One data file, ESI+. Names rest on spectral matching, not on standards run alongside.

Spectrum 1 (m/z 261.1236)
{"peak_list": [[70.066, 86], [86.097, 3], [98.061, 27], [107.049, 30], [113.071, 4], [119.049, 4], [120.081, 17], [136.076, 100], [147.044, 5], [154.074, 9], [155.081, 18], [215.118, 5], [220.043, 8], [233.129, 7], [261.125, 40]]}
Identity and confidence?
cyclo(tyrosyl-prolyl), C14H16N2O3, [M+H]+, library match (level 2). SMILES O=C1C(Cc2ccc(O)cc2)N=C(O)C2CCCN12. Eluted at 4.1 min.
Peak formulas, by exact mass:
  261.125 C14H17N2O3+ precursor
  233.129 C13H17N2O2+ (CO lost)
  155.081 C7H11N2O2+ from *C1N=C(O)C2CCCN2C1=O
  147.044 C9H7O2+ (C5H10N2O lost)
  136.076 C8H10NO+ tyrosine immonium
  119.049 C8H7O+ (C6H10N2O2 lost)
  113.071 C5H9N2O+ (C9H8O2 lost)
  107.049 C7H7O+ hydroxybenzyl
  98.061 C5H8NO+ (C9H9NO2 lost)
  70.066 C4H8N+ pyrrolinium (proline/pyrrolidine immonium)

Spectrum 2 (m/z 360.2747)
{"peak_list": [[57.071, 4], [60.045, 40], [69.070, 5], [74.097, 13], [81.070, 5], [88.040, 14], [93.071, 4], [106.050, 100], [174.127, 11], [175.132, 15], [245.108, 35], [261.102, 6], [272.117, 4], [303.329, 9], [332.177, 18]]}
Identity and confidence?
Likely formula C19H37NO5 ([M+H]+, ion C19H38NO5+). (p = 0.99). Eluted at 4.2 min.
Peak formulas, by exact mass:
  106.050 C3H8NO3+
  88.040 C3H6NO2+
  81.070 C6H9+
  74.097 C4H12N+
  69.070 C5H9+
  60.045 C2H6NO+
  57.071 C4H9+

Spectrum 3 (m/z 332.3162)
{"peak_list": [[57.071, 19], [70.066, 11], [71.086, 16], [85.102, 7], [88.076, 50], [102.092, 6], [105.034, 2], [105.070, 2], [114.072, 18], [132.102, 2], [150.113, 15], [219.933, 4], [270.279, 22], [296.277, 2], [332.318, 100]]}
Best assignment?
Likely formula C19H41NO3 ([M+H]+, ion C19H42NO3+). (p = 0.91). Eluted at 4.2 min.
Ranked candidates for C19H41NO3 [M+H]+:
  CCCCCCCCCCCCCN(CCO)CCOCCO (in silico), p=0.18
  other, p=0.82
Peak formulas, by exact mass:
  332.318 C19H42NO3+ precursor
  270.279 C17H36NO+ (C2H6O2 lost)
  150.113 C6H16NO3+ (C13H26 lost)
  132.102 C6H14NO2+
  102.092 C5H12NO+
  88.076 C4H10NO+
  85.102 C6H13+
  71.086 C5H11+
  70.066 C4H8N+
  57.071 C4H9+

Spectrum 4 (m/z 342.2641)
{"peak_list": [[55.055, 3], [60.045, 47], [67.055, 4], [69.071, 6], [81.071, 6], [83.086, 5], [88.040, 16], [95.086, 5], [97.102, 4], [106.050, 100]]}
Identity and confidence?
Ion formula C19H36NO4+; adduct and structure open. Class: Carboxylic acids and derivatives. (p = 1.00). Eluted at 4.1 min.
Peak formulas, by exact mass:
  106.050 C3H8NO3+
  95.086 C7H11+
  88.040 C3H6NO2+
  83.086 C6H11+
  81.071 C6H9+
  69.071 C5H9+
  60.045 C2H6NO+

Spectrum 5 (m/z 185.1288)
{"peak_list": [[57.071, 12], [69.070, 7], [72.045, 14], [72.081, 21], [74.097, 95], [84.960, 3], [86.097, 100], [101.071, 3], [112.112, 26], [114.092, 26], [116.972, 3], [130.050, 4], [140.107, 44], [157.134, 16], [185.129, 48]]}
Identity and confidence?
Ion formula C9H17N2O2+; adduct and structure open. (p = 1.00). Eluted at 4.2 min.
Ranked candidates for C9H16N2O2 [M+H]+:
  3-methyl-6-(2-methylpropyl)piperazine-2,5-dione, CC(C)CC1NC(=O)C(C)NC1=O, p=0.16
  3-[(2S)-Butan-2-yl]-6-methylpiperazine-2,5-dione, CCC(C)C1NC(=O)C(C)NC1=O, p=0.08
  other, p=0.76
Peak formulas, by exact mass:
  185.129 C9H17N2O2+ precursor
  157.134 C8H17N2O+ (CO lost)
  140.107 C8H14NO+ (CH3NO lost)
  114.092 C6H12NO+ (C3H5NO lost)
  112.112 C7H14N+ (C2H3NO2 lost)
  86.097 C5H12N+ (C4H5NO2 lost)
  74.097 C4H12N+ (C5H5NO2 lost)
  72.081 C4H10N+ (C5H7NO2 lost)
  72.045 C3H6NO+ (C6H11NO lost)
  69.070 C5H9+ (C4H8N2O2 lost)
  57.071 C4H9+ (C5H8N2O2 lost)

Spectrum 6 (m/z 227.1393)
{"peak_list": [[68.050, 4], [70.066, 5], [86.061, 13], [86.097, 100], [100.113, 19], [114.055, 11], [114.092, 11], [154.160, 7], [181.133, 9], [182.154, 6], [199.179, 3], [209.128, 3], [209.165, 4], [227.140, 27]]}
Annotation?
Likely formula C11H18N2O3 ([M+H]+, ion C11H19N2O3+). (p = 0.83). Eluted at 4.2 min.
Ranked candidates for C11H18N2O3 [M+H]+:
  cyclo(L-Leu-L-4-Hyp), CC(C)CC1NC(=O)C2CC(O)CN2C1=O, p=0.15
  CC(C)CC1NC(=O)C2C(O)CCN2C1=O, p=0.11
  CCC(C)C1NC(=O)C2CC(O)CN2C1=O, p=0.06
  CCC(C)C1NC(=O)C2C(O)CCN2C1=O, p=0.04
  CC(C)CC1N=C(O)C2CCC(O)N2C1=O, p=0.03
  other, p=0.61
Peak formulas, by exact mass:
  227.140 C11H19N2O3+ precursor
  181.133 C10H17N2O+ (CH2O2 lost)
  114.092 C6H12NO+ (C5H7NO2 lost)
  114.055 C5H8NO2+ (C6H11NO lost)
  100.113 C6H14N+ (C5H5NO3 lost)
  86.097 C5H12N+ (C6H7NO3 lost)
  86.061 C4H8NO+ (C7H11NO2 lost)
  70.066 C4H8N+ (C7H11NO3 lost)

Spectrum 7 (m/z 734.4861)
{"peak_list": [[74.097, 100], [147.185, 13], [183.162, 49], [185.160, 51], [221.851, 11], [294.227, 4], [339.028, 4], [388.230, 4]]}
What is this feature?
Unassigned. Eluted at 4.2 min.

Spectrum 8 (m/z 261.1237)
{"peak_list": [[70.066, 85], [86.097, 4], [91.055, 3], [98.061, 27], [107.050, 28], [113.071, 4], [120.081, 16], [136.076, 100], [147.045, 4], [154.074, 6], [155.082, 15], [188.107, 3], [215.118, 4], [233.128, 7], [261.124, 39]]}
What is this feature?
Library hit: cyclo(tyrosyl-prolyl); C14H16N2O3; [M+H]+; O=C1C(Cc2ccc(O)cc2)N=C(O)C2CCCN12. Eluted at 4.2 min.
Peak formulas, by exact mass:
  261.124 C14H17N2O3+ precursor
  233.128 C13H17N2O2+ (CO lost)
  188.107 C12H14NO+ (C2H3NO2 lost)
  155.082 C7H11N2O2+ from *C1N=C(O)C2CCCN2C1=O
  147.045 C9H7O2+ (C5H10N2O lost)
  136.076 C8H10NO+ tyrosine immonium
  113.071 C5H9N2O+ (C9H8O2 lost)
  107.050 C7H7O+ hydroxybenzyl
  98.061 C5H8NO+ (C9H9NO2 lost)
  70.066 C4H8N+ pyrrolinium (proline/pyrrolidine immonium)

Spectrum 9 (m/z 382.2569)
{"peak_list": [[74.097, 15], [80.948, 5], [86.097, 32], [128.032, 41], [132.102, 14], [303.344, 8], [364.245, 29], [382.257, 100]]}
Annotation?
Likely formula C19H37NO5 ([M+Na]+, ion C19H37NNaO5+). (p = 0.92). Eluted at 4.1 min.
Ranked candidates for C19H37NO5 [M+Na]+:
  3-hydroxyhexadecanoyl serine, CCCCCCCCCCCCCC(O)CC(=O)NC(CO)C(=O)O (in silico), p=0.15
  CCCCCCCCCCCCCCC(O)C(=O)NC(CO)C(=O)O (in silico), p=0.04
  other, p=0.81
Peak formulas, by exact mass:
  382.257 C19H37NNaO5+ precursor
  132.102 C6H14NO2+
  128.032 C3H7NNaO3+
  86.097 C5H12N+
  74.097 C4H12N+

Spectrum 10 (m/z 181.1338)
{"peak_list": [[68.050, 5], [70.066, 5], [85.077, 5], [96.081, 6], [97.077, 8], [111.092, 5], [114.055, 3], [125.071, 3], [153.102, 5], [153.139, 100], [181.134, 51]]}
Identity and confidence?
Ion formula C10H17N2O+; adduct and structure open. (p = 1.00). Eluted at 4.2 min.
Peak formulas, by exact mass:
  181.134 C10H17N2O+ precursor
  153.139 C9H17N2+ (CO lost)
  153.102 C8H13N2O+ (C2H4 lost)
  111.092 C6H11N2+ (C4H6O lost)
  97.077 C5H9N2+ (C5H8O lost)
  96.081 C6H10N+ (C4H7NO lost)
  85.077 C4H9N2+ (C6H8O lost)
  70.066 C4H8N+ (C6H9NO lost)
  68.050 C4H6N+ (C6H11NO lost)

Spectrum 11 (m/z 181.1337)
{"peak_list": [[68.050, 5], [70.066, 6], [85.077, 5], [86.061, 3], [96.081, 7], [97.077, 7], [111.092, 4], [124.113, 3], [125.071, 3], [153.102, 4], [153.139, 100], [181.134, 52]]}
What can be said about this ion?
Ion formula C10H17N2O+; adduct and structure open. (p = 1.00). Eluted at 4.1 min.
Peak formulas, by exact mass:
  181.134 C10H17N2O+ precursor
  153.139 C9H17N2+ (CO lost)
  153.102 C8H13N2O+ (C2H4 lost)
  111.092 C6H11N2+ (C4H6O lost)
  97.077 C5H9N2+ (C5H8O lost)
  96.081 C6H10N+ (C4H7NO lost)
  85.077 C4H9N2+ (C6H8O lost)
  70.066 C4H8N+ (C6H9NO lost)
  68.050 C4H6N+ (C6H11NO lost)

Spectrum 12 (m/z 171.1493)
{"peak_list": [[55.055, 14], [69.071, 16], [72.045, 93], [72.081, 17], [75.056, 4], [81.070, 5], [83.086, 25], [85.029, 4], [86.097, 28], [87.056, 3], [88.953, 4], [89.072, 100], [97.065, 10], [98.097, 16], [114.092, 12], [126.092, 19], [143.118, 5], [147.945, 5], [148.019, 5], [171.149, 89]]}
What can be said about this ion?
Likely formula C9H18N2O ([M+H]+, ion C9H19N2O+). (p = 0.93). Eluted at 4.1 min.
Ranked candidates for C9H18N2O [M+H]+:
  3-Cyclohexyl-1,1-dimethylurea, CN(C)C(=O)NC1CCCCC1, p=0.23
  other, p=0.77
Peak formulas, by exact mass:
  171.149 C9H19N2O+ precursor
  143.118 C7H15N2O+ (C2H4 lost)
  126.092 C7H12NO+ (C2H7N lost)
  114.092 C6H12NO+ (C3H7N lost)
  98.097 C6H12N+ (C3H7NO lost)
  97.065 C6H9O+ (C3H10N2 lost)
  89.072 C3H9N2O+ (C6H10 lost)
  86.097 C5H12N+ (C4H7NO lost)
  83.086 C6H11+ (C3H8N2O lost)
  81.070 C6H9+ (C3H10N2O lost)
  75.056 C2H7N2O+ (C7H12 lost)
  72.081 C4H10N+ (C5H9NO lost)
  72.045 C3H6NO+ (C6H13N lost)
  69.071 C5H9+ (C4H10N2O lost)
  55.055 C4H7+ (C5H12N2O lost)

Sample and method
Organism or sample type: Bacillus subtilis
Treatment: asulam
Dataset: ChemProp2-Xenobiotic Metabolism
